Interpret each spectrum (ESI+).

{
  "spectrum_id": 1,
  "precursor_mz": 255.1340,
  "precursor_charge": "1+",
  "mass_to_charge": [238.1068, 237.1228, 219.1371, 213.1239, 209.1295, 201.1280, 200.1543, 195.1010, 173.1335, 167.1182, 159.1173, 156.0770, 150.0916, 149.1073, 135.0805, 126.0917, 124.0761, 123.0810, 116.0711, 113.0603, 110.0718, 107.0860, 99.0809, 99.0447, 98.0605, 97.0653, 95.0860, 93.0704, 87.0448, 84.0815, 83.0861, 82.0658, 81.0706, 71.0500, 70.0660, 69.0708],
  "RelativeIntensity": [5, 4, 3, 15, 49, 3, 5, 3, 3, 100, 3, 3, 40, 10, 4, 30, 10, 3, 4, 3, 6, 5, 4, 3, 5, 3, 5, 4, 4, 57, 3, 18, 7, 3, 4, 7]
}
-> Likely formula C12H18N2O4 ([M+H]+, ion C12H19N2O4+). Likely class: Carboxylic acids and derivatives. Elutes at 9.3 min.
Assigned peaks: m/z 69.0708 C5H9+; m/z 81.0706 C6H9+; m/z 82.0658 C5H8N+; m/z 84.0815 C5H10N+; m/z 95.0860 C7H11+; m/z 98.0605 C5H8NO+; m/z 99.0809 C6H11O+; m/z 107.0860 C8H11+; m/z 124.0761 C7H10NO+; m/z 126.0917 C7H12NO+; m/z 149.1073 C9H13N2+; m/z 150.0916 C9H12NO+; m/z 167.1182 C9H15N2O+ loss of C3H4O3; m/z 209.1295 C11H17N2O2+ loss of CH2O2; m/z 213.1239 C10H17N2O3+ loss of C2H2O
Structure candidates for C12H18N2O4 [M+H]+, most likely first: 2-acetamido-6-(5-oxo-2H-pyrrol-1-yl)hexanoic acid, CC(=O)NC(CCCCN1CC=CC1=O)C(=O)O: 31%; CC#CC(=O)NCCCCC(NC(C)=O)C(=O)O (in silico): 3%; other: 66%

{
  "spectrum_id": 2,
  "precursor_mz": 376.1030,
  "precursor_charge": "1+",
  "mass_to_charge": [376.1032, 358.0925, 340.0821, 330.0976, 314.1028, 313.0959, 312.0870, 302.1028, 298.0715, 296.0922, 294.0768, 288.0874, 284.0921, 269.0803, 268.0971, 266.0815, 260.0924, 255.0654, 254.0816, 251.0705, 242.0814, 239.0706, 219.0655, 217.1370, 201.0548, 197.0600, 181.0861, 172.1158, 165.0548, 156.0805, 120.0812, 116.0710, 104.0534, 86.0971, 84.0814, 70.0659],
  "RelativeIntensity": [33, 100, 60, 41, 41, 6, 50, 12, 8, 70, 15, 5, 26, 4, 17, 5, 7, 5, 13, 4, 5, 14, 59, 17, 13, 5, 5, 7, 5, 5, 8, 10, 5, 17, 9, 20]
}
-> Ion formula C18H18NO8+; adduct and structure open. Elutes at 9.3 min.
Assigned peaks: m/z 70.0659 C4H8N+; m/z 84.0814 C5H10N+; m/z 116.0710 C5H10NO2+; m/z 120.0812 C8H10N+; m/z 156.0805 C11H10N+; m/z 165.0548 C9H9O3+; m/z 181.0861 C10H13O3+; m/z 197.0600 C13H9O2+; m/z 201.0548 C12H9O3+; m/z 219.0655 C12H11O4+; m/z 239.0706 C15H11O3+; m/z 242.0814 C14H12NO3+; m/z 251.0705 C16H11O3+; m/z 254.0816 C15H12NO3+; m/z 255.0654 C15H11O4+; m/z 260.0924 C14H14NO4+; m/z 266.0815 C16H12NO3+; m/z 268.0971 C16H14NO3+; m/z 284.0921 C16H14NO4+ loss of C2H4O4; m/z 288.0874 C15H14NO5+ loss of C3H4O3; m/z 294.0768 C17H12NO4+ loss of CH6O4; m/z 296.0922 C17H14NO4+ loss of CH4O4; m/z 298.0715 C16H12NO5+ loss of C2H6O3; m/z 302.1028 C16H16NO5+ loss of C2H2O3; m/z 312.0870 C17H14NO5+ loss of CH2O2 + H2O; m/z 314.1028 C17H16NO5+ loss of CH2O3; m/z 330.0976 C17H16NO6+ loss of CH2O2; m/z 340.0821 C18H14NO6+ loss of 2 H2O; m/z 358.0925 C18H16NO7+ loss of H2O; m/z 376.1032 precursor

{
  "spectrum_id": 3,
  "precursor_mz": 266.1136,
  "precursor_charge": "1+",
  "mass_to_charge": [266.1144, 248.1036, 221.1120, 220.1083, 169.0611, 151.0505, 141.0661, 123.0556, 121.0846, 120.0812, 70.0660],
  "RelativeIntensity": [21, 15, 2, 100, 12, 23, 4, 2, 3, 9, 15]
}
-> Likely formula C12H15N3O4 ([M+H]+, ion C12H16N3O4+). Likely class: Carboxylic acids and derivatives. Elutes at 9.3 min.
Assigned peaks: m/z 70.0660 C4H8N+; m/z 120.0812 C8H10N+; m/z 141.0661 C6H9N2O2+; m/z 151.0505 C7H7N2O2+; m/z 169.0611 C7H9N2O3+ loss of C5H7NO; m/z 220.1083 C11H14N3O2+ loss of CH2O2; m/z 248.1036 C12H14N3O3+ loss of H2O; m/z 266.1144 precursor

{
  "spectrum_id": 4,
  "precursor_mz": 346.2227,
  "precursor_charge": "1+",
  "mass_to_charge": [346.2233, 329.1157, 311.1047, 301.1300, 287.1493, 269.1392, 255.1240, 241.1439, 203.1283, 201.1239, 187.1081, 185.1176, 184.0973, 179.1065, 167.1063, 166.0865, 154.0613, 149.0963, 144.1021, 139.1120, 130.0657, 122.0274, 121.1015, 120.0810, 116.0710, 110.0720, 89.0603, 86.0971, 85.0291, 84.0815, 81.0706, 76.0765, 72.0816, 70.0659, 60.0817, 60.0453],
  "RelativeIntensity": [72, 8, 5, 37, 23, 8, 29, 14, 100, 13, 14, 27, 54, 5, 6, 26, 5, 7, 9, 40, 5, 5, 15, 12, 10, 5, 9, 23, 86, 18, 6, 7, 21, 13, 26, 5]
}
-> CAR 10:1;O2, C17H31NO6, [M+H]+; acylcarnitine by its class-specific fragments. Elutes at 9.4 min.
Assigned peaks: m/z 60.0453 C2H6NO+; m/z 60.0817 C3H10N+; m/z 70.0659 C4H8N+; m/z 72.0816 C4H10N+; m/z 76.0765 C3H10NO+; m/z 81.0706 C6H9+; m/z 84.0815 C5H10N+; m/z 85.0291 C4H5O2+; m/z 86.0971 C5H12N+; m/z 89.0603 C4H9O2+; m/z 116.0710 C5H10NO2+; m/z 120.0810 C8H10N+; m/z 121.1015 C9H13+; m/z 130.0657 C9H8N+; m/z 139.1120 C9H15O+; m/z 144.1021 C7H14NO2+; m/z 149.0963 C10H13O+; m/z 166.0865 C9H12NO2+; m/z 179.1065 C11H15O2+; m/z 184.0973 C9H14NO3+; m/z 185.1176 C10H17O3+; m/z 203.1283 C10H19O4+; m/z 241.1439 C13H21O4+; m/z 269.1392 C14H21O5+ loss of C3H11NO; m/z 287.1493 C14H23O6+ loss of C3H9N; m/z 346.2233 precursor

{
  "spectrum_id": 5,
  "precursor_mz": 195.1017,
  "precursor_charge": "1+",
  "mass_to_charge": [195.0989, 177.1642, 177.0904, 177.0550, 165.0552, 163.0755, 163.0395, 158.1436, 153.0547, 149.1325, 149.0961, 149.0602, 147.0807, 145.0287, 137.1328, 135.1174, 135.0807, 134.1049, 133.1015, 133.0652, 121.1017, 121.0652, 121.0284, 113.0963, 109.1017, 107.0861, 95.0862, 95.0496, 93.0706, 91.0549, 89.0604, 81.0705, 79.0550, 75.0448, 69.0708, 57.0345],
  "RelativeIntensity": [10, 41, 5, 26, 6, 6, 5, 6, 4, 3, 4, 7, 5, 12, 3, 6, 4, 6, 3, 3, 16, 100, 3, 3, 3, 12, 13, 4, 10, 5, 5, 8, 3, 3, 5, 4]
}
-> Likely formula C11H14O3 ([M+H]+, ion C11H15O3+). Elutes at 9.3 min.
Assigned peaks: m/z 69.0708 C5H9+; m/z 81.0705 C6H9+; m/z 91.0549 C7H7+; m/z 93.0706 C7H9+; m/z 95.0496 C6H7O+; m/z 95.0862 C7H11+; m/z 107.0861 C8H11+ loss of C3H4O3; m/z 121.0652 C8H9O+ loss of C3H6O2; m/z 121.1017 C9H13+ loss of C2H2O3; m/z 147.0807 C10H11O+ loss of CH4O2; m/z 149.0602 C9H9O2+ loss of C2H6O; m/z 153.0547 C8H9O3+ loss of C3H6; m/z 163.0755 C10H11O2+ loss of CH4O; m/z 165.0552 C9H9O3+ loss of C2H6

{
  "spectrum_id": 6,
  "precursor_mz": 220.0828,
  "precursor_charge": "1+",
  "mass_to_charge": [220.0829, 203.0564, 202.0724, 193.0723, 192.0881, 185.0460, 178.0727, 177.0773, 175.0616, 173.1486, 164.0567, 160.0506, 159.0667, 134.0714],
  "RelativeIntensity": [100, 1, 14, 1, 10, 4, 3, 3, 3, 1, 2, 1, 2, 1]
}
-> C9H9N5O2, [M+H]+, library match (level 2). SMILES CCC(=O)c1cnc2[nH]c(N)nc(=O)c2n1. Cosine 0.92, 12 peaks. Elutes at 9.4 min.
Assigned peaks: m/z 134.0714 C7H8N3+ loss of C2H2N2O2; m/z 159.0667 C8H7N4+ loss of CH3NO2; m/z 160.0506 C8H6N3O+ loss of CH4N2O; m/z 164.0567 C6H6N5O+ (*c1cnc2[nH]c(N)nc(=O)c2n1); m/z 175.0616 C8H7N4O+ loss of CH3NO; m/z 177.0773 C8H9N4O+ loss of HNCO; m/z 178.0727 C7H8N5O+ loss of C2H2O; m/z 185.0460 C9H5N4O+ loss of H2O + NH3; m/z 192.0881 C8H10N5O+ loss of CO; m/z 193.0723 C8H9N4O2+ loss of HCN; m/z 202.0724 C9H8N5O+ loss of H2O; m/z 203.0564 C9H7N4O2+ loss of NH3; m/z 220.0829 precursor

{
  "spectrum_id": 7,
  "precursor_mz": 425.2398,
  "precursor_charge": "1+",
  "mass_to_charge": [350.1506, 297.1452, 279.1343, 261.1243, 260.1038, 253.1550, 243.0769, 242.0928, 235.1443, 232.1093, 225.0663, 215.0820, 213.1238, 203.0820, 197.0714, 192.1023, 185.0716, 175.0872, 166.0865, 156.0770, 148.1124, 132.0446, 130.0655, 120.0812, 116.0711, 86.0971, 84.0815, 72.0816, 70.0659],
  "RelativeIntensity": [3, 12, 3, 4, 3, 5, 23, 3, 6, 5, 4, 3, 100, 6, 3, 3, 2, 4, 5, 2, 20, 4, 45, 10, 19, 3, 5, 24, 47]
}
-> Ion formula C20H33N4O6+; adduct and structure open. Elutes at 9.4 min.
Assigned peaks: m/z 70.0659 C4H8N+; m/z 72.0816 C4H10N+; m/z 84.0815 C5H10N+; m/z 116.0711 C5H10NO2+; m/z 120.0812 C8H10N+; m/z 130.0655 C9H8N+; m/z 148.1124 C10H14N+; m/z 166.0865 C9H12NO2+; m/z 175.0872 C10H11N2O+; m/z 203.0820 C11H11N2O2+; m/z 213.1238 C10H17N2O3+; m/z 225.0663 C13H9N2O2+; m/z 232.1093 C12H14N3O2+; m/z 235.1443 C13H19N2O2+; m/z 253.1550 C13H21N2O3+; m/z 297.1452 C14H21N2O5+

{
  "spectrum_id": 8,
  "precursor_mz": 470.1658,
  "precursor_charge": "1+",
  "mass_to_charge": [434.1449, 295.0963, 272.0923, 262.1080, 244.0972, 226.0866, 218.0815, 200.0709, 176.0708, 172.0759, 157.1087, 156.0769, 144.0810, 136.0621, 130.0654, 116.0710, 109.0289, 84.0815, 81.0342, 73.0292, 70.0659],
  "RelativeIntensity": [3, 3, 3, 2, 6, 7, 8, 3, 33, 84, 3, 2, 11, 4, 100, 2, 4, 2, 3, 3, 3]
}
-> Ion formula C21H28NO11+; adduct and structure open. Elutes at 9.4 min.
Assigned peaks: m/z 130.0654 C9H8N+; m/z 144.0810 C10H10N+; m/z 172.0759 C11H10NO+; m/z 176.0708 C10H10NO2+; m/z 218.0815 C12H12NO3+; m/z 226.0866 C14H12NO2+; m/z 244.0972 C14H14NO3+

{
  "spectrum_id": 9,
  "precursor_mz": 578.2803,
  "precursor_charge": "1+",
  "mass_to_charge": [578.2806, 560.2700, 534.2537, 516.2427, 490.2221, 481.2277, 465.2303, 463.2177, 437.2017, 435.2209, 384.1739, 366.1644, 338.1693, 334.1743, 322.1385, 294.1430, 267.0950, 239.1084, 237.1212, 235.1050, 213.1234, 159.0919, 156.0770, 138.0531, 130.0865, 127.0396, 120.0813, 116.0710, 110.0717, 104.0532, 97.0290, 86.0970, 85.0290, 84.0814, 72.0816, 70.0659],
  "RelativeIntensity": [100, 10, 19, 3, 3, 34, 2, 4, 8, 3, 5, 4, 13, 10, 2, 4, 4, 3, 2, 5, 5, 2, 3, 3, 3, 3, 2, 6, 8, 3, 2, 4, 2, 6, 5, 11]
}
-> Likely formula C25H41N5O9 ([M+Na]+, ion C25H41N5NaO9+). Likely class: Polypeptides. Elutes at 9.3 min.
Assigned peaks: m/z 70.0659 C4H8N+; m/z 72.0816 C4H10N+; m/z 84.0814 C5H10N+; m/z 85.0290 C4H5O2+; m/z 86.0970 C5H12N+; m/z 97.0290 C5H5O2+; m/z 110.0717 C5H8N3+; m/z 116.0710 C5H10NO2+; m/z 120.0813 C8H10N+; m/z 127.0396 C6H7O3+; m/z 130.0865 C6H12NO2+; m/z 138.0531 C5H9NNaO2+; m/z 156.0770 C6H10N3O2+; m/z 159.0919 C10H11N2+; m/z 213.1234 C10H17N2O3+; m/z 235.1050 C7H15N4O5+; m/z 239.1084 C16H15O2+; m/z 437.2017 C18H30N4NaO7+; m/z 463.2177 C20H32N4NaO7+; m/z 481.2277 C20H34N4NaO8+ loss of C5H7NO; m/z 490.2221 C24H32N3O8+ loss of CH9N2NaO; m/z 516.2427 C23H35N5NaO7+ loss of C2H6O2; m/z 534.2537 C23H37N5NaO8+ loss of C2H4O; m/z 560.2700 C25H39N5NaO8+ loss of H2O; m/z 578.2806 precursor

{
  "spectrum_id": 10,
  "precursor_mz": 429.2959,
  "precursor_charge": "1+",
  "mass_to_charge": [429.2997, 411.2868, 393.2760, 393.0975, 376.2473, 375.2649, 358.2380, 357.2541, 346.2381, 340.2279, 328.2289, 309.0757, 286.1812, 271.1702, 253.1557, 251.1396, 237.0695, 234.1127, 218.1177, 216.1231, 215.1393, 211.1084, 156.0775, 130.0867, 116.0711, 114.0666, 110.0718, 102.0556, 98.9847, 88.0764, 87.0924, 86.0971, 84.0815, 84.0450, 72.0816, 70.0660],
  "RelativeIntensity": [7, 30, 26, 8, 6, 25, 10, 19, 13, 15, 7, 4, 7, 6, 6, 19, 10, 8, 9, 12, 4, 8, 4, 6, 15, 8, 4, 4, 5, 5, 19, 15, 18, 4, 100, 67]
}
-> Likely formula C22H40N2O6 ([M+H]+, ion C22H41N2O6+). Elutes at 9.4 min.
Assigned peaks: m/z 70.0660 C4H8N+; m/z 72.0816 C4H10N+; m/z 84.0450 C4H6NO+; m/z 84.0815 C5H10N+; m/z 86.0971 C5H12N+; m/z 87.0924 C4H11N2+; m/z 88.0764 C4H10NO+; m/z 116.0711 C5H10NO2+; m/z 130.0867 C6H12NO2+; m/z 211.1084 C10H15N2O3+; m/z 216.1231 C10H18NO4+; m/z 218.1177 C13H16NO2+; m/z 234.1127 C13H16NO3+; m/z 253.1557 C13H21N2O3+; m/z 328.2289 C21H30NO2+; m/z 340.2279 C22H30NO2+ loss of H11NO4; m/z 346.2381 C21H32NO3+ loss of CH9NO3; m/z 357.2541 C22H33N2O2+ loss of H8O4; m/z 358.2380 C22H32NO3+ loss of H9NO3; m/z 375.2649 C22H35N2O3+ loss of 3 H2O; m/z 393.2760 C22H37N2O4+ loss of 2 H2O; m/z 411.2868 C22H39N2O5+ loss of H2O; m/z 429.2997 precursor

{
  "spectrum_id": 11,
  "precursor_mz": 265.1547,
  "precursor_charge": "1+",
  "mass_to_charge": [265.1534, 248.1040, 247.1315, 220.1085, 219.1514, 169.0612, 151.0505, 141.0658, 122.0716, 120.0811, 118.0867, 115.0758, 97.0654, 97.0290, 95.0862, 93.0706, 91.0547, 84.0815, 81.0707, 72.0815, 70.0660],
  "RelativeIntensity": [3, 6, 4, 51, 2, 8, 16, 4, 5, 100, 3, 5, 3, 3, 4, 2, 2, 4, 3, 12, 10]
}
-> Likely formula C14H20N2O3 ([M+H]+, ion C14H21N2O3+). Likely class: Carboxylic acids and derivatives. Elutes at 9.3 min.
Assigned peaks: m/z 70.0660 C4H8N+; m/z 72.0815 C4H10N+; m/z 84.0815 C5H10N+; m/z 115.0758 C6H11O2+; m/z 120.0811 C8H10N+; m/z 151.0505 C7H7N2O2+; m/z 169.0612 C7H9N2O3+ loss of C7H12; m/z 265.1534 precursor
Structure candidates for C14H20N2O3 [M+H]+, most likely first: Phenylalanylvaline, CC(C)C(NC(=O)C(N)Cc1ccccc1)C(=O)O: 22%; CC(C)C(NC(=O)CNCc1ccccc1)C(=O)O: 11%; other: 67%

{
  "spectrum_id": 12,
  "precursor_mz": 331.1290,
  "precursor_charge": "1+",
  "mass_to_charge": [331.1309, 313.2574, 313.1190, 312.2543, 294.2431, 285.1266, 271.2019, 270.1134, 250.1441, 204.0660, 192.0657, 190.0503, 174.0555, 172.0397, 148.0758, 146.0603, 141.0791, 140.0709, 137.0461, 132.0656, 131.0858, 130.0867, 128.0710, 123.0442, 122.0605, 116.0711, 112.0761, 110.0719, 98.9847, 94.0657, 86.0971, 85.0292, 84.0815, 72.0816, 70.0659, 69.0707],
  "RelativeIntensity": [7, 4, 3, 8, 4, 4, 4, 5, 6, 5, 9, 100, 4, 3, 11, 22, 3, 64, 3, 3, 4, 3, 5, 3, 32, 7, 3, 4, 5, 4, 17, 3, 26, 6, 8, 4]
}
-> Ion formula probably C17H19N2O5+. Elutes at 9.3 min.
Assigned peaks: m/z 69.0707 C5H9+; m/z 70.0659 C4H8N+; m/z 72.0816 C4H10N+; m/z 84.0815 C5H10N+; m/z 86.0971 C5H12N+; m/z 116.0711 C5H10NO2+; m/z 122.0605 C7H8NO+; m/z 128.0710 C6H10NO2+; m/z 140.0709 C7H10NO2+; m/z 146.0603 C9H8NO+; m/z 148.0758 C9H10NO+; m/z 190.0503 C10H8NO3+; m/z 192.0657 C10H10NO3+; m/z 204.0660 C11H10NO3+; m/z 270.1134 C16H16NO3+ loss of CH3NO2; m/z 331.1309 precursor

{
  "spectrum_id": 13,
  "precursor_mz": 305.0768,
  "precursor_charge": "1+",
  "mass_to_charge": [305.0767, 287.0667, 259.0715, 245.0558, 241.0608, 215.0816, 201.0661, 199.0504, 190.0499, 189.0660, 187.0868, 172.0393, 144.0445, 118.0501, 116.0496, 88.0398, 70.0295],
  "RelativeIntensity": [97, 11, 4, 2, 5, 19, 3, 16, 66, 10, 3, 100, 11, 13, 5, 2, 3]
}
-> Likely formula C14H12N2O6 ([M+H]+, ion C14H13N2O6+). Likely class: Carboxylic acids and derivatives. Elutes at 9.3 min.
Assigned peaks: m/z 116.0496 C8H6N+; m/z 118.0501 C4H8NO3+; m/z 144.0445 C9H6NO+; m/z 172.0393 C10H6NO2+; m/z 189.0660 C10H9N2O2+; m/z 190.0499 C10H8NO3+; m/z 199.0504 C11H7N2O2+; m/z 215.0816 C12H11N2O2+ loss of C2H2O4; m/z 241.0608 C13H9N2O3+ loss of CH2O2 + H2O; m/z 287.0667 C14H11N2O5+ loss of H2O; m/z 305.0767 precursor
Structure candidates for C14H12N2O6 [M+H]+, most likely first: 2-(2-oxo-1,2-dihydroquinoline-4-carboxamido)succinic acid, O=C(O)CC(NC(=O)c1cc(O)nc2ccccc12)C(=O)O: 18%; other: 82%

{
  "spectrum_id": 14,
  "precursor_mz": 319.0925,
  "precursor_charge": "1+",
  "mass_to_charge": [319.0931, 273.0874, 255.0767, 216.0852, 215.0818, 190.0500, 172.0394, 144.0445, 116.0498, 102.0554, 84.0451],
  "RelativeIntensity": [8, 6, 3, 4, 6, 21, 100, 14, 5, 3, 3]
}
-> Likely formula C15H14N2O6 ([M+H]+, ion C15H15N2O6+). Likely class: Carboxylic acids and derivatives. Elutes at 9.4 min.
Assigned peaks: m/z 116.0498 C8H6N+; m/z 144.0445 C9H6NO+; m/z 172.0394 C10H6NO2+; m/z 190.0500 C10H8NO3+; m/z 215.0818 C12H11N2O2+; m/z 273.0874 C14H13N2O4+ loss of CH2O2; m/z 319.0931 precursor
Structure candidates for C15H14N2O6 [M+H]+, most likely first: N#CC(=Cc1ccc(O)cc1)C(=O)NC(CCC(=O)O)C(=O)O (in silico): 12%; O=C(O)CCC(NC(=O)c1cc(=O)[nH]c2ccccc12)C(=O)O (in silico): 7%; other: 81%

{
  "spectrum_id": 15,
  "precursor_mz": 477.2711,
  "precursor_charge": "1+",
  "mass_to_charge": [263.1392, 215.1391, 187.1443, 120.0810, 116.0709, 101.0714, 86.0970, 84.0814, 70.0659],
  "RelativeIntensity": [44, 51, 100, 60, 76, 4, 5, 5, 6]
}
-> Likely formula C24H36N4O6 ([M+H]+, ion C24H37N4O6+). Likely class: Polypeptides. Elutes at 9.3 min.
Assigned peaks: m/z 70.0659 C4H8N+; m/z 84.0814 C5H10N+; m/z 86.0970 C5H12N+; m/z 116.0709 C5H10NO2+; m/z 120.0810 C8H10N+; m/z 187.1443 C9H19N2O2+; m/z 215.1391 C10H19N2O3+; m/z 263.1392 C14H19N2O3+
Structure candidates for C24H36N4O6 [M+H]+, most likely first: CCC(C)C(NC(=O)C(N)C(C)O)C(=O)NC(Cc1ccccc1)C(=O)N1CCCC1C(=O)O (in silico): 19%; CC(C)CC(NC(=O)C(N)C(C)O)C(=O)NC(Cc1ccccc1)C(=O)N1CCCC1C(=O)O (in silico): 3%; other: 78%

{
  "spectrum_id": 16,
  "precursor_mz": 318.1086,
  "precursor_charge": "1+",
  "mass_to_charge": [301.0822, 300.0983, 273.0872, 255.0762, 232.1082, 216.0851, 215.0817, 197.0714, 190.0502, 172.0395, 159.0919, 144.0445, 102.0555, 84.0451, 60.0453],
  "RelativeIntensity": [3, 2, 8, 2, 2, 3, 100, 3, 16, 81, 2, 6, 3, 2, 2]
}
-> Likely formula C15H15N3O5 ([M+H]+, ion C15H16N3O5+). Likely class: Carboxylic acids and derivatives. Elutes at 9.4 min.
Assigned peaks: m/z 144.0445 C9H6NO+; m/z 172.0395 C10H6NO2+; m/z 190.0502 C10H8NO3+; m/z 215.0817 C12H11N2O2+; m/z 273.0872 C14H13N2O4+ loss of CH3NO
Structure candidates for C15H15N3O5 [M+H]+, most likely first: N#CC(=Cc1ccc(O)cc1)C(=O)NC(CCC(N)=O)C(=O)O (in silico): 7%; NC(=O)CCC(NC(=O)c1nc2ccccc2cc1O)C(=O)O: 6%; other: 87%

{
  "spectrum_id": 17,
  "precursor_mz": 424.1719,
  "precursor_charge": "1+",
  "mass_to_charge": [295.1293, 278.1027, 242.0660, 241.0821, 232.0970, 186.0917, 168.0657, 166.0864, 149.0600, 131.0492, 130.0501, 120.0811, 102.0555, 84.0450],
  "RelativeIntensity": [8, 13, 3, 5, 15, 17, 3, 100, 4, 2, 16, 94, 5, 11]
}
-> Likely formula C19H25N3O8 ([M+H]+, ion C19H26N3O8+). Likely class: Carboxylic acids and derivatives. Elutes at 9.4 min.
Assigned peaks: m/z 84.0450 C4H6NO+; m/z 102.0555 C4H8NO2+; m/z 120.0811 C8H10N+; m/z 130.0501 C5H8NO3+; m/z 149.0600 C9H9O2+; m/z 166.0864 C9H12NO2+; m/z 186.0917 C12H12NO+; m/z 232.0970 C13H14NO3+; m/z 241.0821 C10H13N2O5+; m/z 278.1027 C14H16NO5+; m/z 295.1293 C14H19N2O5+
Structure candidates for C19H25N3O8 [M+H]+, most likely first: NC(CCC(=O)NC(CCC(=O)NC(Cc1ccccc1)C(=O)O)C(=O)O)C(=O)O (in silico): 17%; NC(CCC(=O)NC(CCC(=O)O)C(=O)NC(Cc1ccccc1)C(=O)O)C(=O)O (in silico): 3%; other: 80%

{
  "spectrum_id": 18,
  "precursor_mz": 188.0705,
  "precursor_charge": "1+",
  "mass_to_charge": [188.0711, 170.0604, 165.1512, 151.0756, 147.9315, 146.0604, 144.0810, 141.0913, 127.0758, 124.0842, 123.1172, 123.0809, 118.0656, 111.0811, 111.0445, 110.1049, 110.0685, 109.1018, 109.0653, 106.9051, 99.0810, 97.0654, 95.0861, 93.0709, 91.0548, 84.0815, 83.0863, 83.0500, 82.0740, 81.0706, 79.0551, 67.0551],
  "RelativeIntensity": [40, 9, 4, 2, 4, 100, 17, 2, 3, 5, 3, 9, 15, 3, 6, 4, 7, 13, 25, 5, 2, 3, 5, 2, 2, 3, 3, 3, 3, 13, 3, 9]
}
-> Ion formula C11H10NO2+; adduct and structure open. Elutes at 9.4 min.
Assigned peaks: m/z 67.0551 C5H7+; m/z 111.0445 C6H7O2+ loss of C5H3N; m/z 118.0656 C8H8N+ loss of C3H2O2; m/z 144.0810 C10H10N+ loss of CO2; m/z 146.0604 C9H8NO+ loss of C2H2O; m/z 170.0604 C11H8NO+ loss of H2O; m/z 188.0711 precursor

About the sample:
Source: Mus musculus
MS platform: Q-Exactive
Study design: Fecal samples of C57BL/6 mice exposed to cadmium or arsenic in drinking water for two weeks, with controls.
Material: feces
Time: 2 weeks exposure
Method: nanoLC Q-Exactive positive DDA
Medium: drinking water
Strain: C57BL/6
Dataset: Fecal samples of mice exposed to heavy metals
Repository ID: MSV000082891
